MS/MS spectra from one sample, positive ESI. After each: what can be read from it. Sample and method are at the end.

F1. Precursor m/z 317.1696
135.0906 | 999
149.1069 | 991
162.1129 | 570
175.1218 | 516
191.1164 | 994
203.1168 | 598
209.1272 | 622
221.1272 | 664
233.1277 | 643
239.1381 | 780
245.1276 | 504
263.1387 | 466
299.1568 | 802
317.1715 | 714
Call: Peaks explained: 239.1381 C12H19N2O3+, 233.1277 C13H17N2O2+, 221.1272 C12H17N2O2+, 191.1164 C11H15N2O+, 149.1069 C9H13N2+, 135.0906 C8H11N2+. Likely formula C14H24N2O6 ([M+H]+, ion C14H25N2O6+). Class: Diazines. Eluted at 113 s.
Possible structures for C14H24N2O6 [M+H]+ (probability): 10% CC(c1cnc(C(C)C(O)C(O)CO)cn1)C(O)C(O)CO | 90% not listed

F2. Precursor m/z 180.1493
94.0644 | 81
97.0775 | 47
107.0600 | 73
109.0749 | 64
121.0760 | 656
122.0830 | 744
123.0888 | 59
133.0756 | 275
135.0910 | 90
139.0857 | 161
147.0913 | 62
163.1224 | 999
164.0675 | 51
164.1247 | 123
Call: Likely formula C10H17N3 ([M+H]+, ion C10H18N3+). Eluted at 122 s.

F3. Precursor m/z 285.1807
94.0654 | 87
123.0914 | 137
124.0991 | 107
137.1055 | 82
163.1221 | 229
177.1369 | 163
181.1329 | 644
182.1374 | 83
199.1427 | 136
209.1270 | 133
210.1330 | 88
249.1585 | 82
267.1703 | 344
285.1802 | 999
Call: Ion formula C14H25N2O4+; adduct and structure open. Eluted at 124 s.

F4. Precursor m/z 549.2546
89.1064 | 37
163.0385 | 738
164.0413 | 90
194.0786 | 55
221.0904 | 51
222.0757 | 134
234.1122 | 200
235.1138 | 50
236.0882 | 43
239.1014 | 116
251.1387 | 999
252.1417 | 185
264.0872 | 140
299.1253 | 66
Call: Likely formula C26H36N4O9 ([M+H]+, ion C26H37N4O9+). Eluted at 157 s.

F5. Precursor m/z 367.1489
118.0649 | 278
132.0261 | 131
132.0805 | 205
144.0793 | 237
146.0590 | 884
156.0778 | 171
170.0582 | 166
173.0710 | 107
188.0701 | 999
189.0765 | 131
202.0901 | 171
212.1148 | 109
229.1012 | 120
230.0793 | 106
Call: Fragments: 188.0701 C11H10NO2+, 146.0590 C9H8NO+. Likely formula C17H22N2O7 ([M+H]+, ion C17H23N2O7+). Eluted at 166 s.

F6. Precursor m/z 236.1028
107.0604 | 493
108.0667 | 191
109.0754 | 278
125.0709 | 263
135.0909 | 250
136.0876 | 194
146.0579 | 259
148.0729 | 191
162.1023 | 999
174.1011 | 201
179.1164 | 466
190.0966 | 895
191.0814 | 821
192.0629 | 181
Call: Main product ions: 191.0814 C10H11N2O2+, 190.0966 C10H12N3O+, 162.1023 C9H12N3+, 125.0709 C6H9N2O+, 109.0754 C6H9N2+, 107.0604 C6H7N2+. Ion formula C11H14N3O3+; adduct and structure open. Eluted at 190 s.

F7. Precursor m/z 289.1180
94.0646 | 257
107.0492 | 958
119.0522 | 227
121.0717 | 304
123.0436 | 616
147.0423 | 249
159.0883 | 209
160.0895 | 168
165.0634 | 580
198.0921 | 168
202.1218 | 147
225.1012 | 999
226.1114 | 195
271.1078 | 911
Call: Fragment formulas: 271.1078 C15H15N2O3+, 225.1012 C14H13N2O+, 123.0436 C7H7O2+, 107.0492 C7H7O+. Likely formula C15H16N2O4 ([M+H]+, ion C15H17N2O4+). Eluted at 195 s.
Possible structures for C15H16N2O4 [M+H]+ (probability): 16% Apaziquone, Cn1c(C=CCO)c(CO)c2c1C(=O)C=C(N1CC1)C2=O | 84% not listed

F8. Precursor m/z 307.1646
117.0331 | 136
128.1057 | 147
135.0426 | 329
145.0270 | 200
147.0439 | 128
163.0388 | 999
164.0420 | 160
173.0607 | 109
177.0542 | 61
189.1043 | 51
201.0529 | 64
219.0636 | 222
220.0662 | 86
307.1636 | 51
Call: Likely formula C16H22N2O4 ([M+H]+, ion C16H23N2O4+). Class: Cinnamic acids and derivatives. Eluted at 211 s.

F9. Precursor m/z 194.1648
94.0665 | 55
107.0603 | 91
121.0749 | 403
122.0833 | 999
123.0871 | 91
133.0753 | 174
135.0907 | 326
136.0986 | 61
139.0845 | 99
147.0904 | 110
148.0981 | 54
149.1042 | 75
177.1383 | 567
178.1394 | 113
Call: Peaks explained: 177.1383 C11H17N2+, 135.0907 C8H11N2+, 121.0749 C7H9N2+, 107.0603 C6H7N2+. Likely formula C11H19N3 ([M+H]+, ion C11H20N3+). Eluted at 213 s.

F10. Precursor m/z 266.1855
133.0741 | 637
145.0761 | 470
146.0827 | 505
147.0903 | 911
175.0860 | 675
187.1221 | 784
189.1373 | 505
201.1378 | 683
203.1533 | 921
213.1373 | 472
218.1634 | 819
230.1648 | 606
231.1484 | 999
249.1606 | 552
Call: Peaks explained: 231.1484 C14H19N2O+, 203.1533 C13H19N2+. Tentative composition C14H24N3O2+. Eluted at 224 s.

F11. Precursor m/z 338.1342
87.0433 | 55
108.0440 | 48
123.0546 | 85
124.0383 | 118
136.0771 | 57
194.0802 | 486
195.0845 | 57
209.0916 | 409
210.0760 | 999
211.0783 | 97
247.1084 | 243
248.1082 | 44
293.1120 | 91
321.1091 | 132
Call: Fragments: 321.1091 C15H17N2O6+, 247.1084 C13H15N2O3+, 210.0760 C10H12NO4+, 209.0916 C10H13N2O3+, 194.0802 C10H12NO3+, 124.0383 C6H6NO2+. Ion formula C15H20N3O6+; adduct and structure open. Class: Carboxylic acids and derivatives. Eluted at 225 s.

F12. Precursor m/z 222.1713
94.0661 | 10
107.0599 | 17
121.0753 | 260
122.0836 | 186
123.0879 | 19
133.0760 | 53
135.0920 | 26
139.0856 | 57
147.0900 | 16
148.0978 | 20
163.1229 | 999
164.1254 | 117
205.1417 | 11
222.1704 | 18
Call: Likely formula C11H19N5 ([M+H]+, ion C11H20N5+). Class: Diazines. Eluted at 230 s.

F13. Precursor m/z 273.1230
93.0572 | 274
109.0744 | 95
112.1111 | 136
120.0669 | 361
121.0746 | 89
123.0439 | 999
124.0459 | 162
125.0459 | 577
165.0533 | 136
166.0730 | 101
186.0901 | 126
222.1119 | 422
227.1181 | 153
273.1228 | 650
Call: Main product ions: 227.1181 C14H15N2O+, 186.0901 C12H12NO+, 165.0533 C9H9O3+, 123.0439 C7H7O2+. Likely formula C15H16N2O3 ([M+H]+, ion C15H17N2O3+). Eluted at 231 s.

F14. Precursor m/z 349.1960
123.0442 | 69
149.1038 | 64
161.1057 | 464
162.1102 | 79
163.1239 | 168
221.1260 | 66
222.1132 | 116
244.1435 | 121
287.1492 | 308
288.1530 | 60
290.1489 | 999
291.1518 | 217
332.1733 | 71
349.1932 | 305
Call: No confident match or formula. Eluted at 231 s.

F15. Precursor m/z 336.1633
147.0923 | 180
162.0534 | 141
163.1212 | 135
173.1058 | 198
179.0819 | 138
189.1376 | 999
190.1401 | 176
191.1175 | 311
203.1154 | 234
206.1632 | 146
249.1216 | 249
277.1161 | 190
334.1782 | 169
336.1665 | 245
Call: Unknown. Eluted at 232 s.

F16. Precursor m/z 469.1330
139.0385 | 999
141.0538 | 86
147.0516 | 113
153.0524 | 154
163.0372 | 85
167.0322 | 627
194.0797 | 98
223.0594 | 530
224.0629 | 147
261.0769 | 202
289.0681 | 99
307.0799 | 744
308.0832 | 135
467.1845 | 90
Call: Fragments: 307.0799 C15H15O7+, 139.0385 C7H7O3+. Likely formula C21H24O12 ([M+H]+, ion C21H25O12+). Eluted at 234 s.

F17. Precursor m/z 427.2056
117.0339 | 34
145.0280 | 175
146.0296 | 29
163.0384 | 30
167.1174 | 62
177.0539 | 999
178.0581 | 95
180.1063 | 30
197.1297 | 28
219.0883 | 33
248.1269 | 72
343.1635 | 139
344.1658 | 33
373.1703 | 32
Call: Peaks explained: 177.0539 C10H9O3+, 145.0280 C9H5O2+. Likely formula C20H30N2O8 ([M+H]+, ion C20H31N2O8+). Class: Cinnamic acids and derivatives. Eluted at 237 s.
Possible structures for C20H30N2O8 [M+H]+ (probability): 21% COc1cc(C=CC(=O)NCCCCNCC(=O)C(O)C(O)C(O)CO)ccc1O (in silico) | 79% not listed

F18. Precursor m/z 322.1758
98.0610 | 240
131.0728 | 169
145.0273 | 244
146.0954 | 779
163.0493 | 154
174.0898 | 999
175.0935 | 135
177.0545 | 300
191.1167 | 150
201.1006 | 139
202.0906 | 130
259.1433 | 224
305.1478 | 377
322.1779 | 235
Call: Main product ions: 305.1478 C16H21N2O4+, 177.0545 C10H9O3+, 174.0898 C11H12NO+, 146.0954 C10H12N+. Likely formula C16H23N3O4 ([M+H]+, ion C16H24N3O4+). Eluted at 246 s.

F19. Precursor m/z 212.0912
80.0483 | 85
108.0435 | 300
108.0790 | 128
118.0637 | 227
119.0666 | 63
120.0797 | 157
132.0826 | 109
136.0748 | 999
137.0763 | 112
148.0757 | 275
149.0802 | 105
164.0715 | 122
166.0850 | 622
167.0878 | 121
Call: Assigned ions: 166.0850 C9H12NO2+, 136.0748 C8H10NO+. Likely formula C10H13NO4 ([M+H]+, ion C10H14NO4+). Eluted at 246 s.
Possible structures for C10H13NO4 [M+H]+ (probability): 33% 4-[2-formyl-5-(hydroxymethyl)pyrrol-1-yl]butanoic acid, O=Cc1ccc(CO)n1CCCC(=O)O | 4% 2-[2-formyl-5-(hydroxymethyl)pyrrol-1-yl]butanoic acid, CCC(C(=O)O)n1c(C=O)ccc1CO | 63% not listed

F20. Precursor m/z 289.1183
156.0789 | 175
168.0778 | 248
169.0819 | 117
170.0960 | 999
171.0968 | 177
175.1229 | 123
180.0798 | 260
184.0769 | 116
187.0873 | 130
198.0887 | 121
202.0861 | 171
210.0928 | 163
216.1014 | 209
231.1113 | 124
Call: Fragment formulas: 216.1014 C13H14NO2+, 180.0798 C13H10N+, 170.0960 C12H12N+. Likely formula C15H16N2O4 ([M+H]+, ion C15H17N2O4+). Eluted at 251 s.
Possible structures for C15H16N2O4 [M+H]+ (probability): 49% O=C(O)CCC1NC(C(=O)O)Cc2c1[nH]c1ccccc21 | 9% O=C(O)CCC1(C(=O)O)NCCc2c1[nH]c1ccccc21 | 42% not listed

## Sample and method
Organism or sample type: Solanum tuberosum
Mass spectrometer: maXis Impact
Preparation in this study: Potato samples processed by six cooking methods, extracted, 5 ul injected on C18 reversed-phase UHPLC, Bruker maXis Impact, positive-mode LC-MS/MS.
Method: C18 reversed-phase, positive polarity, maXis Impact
Strain: Purple Majesty
Flesh color: Purple
Material: potato tuber
Treatment: Fries
Project: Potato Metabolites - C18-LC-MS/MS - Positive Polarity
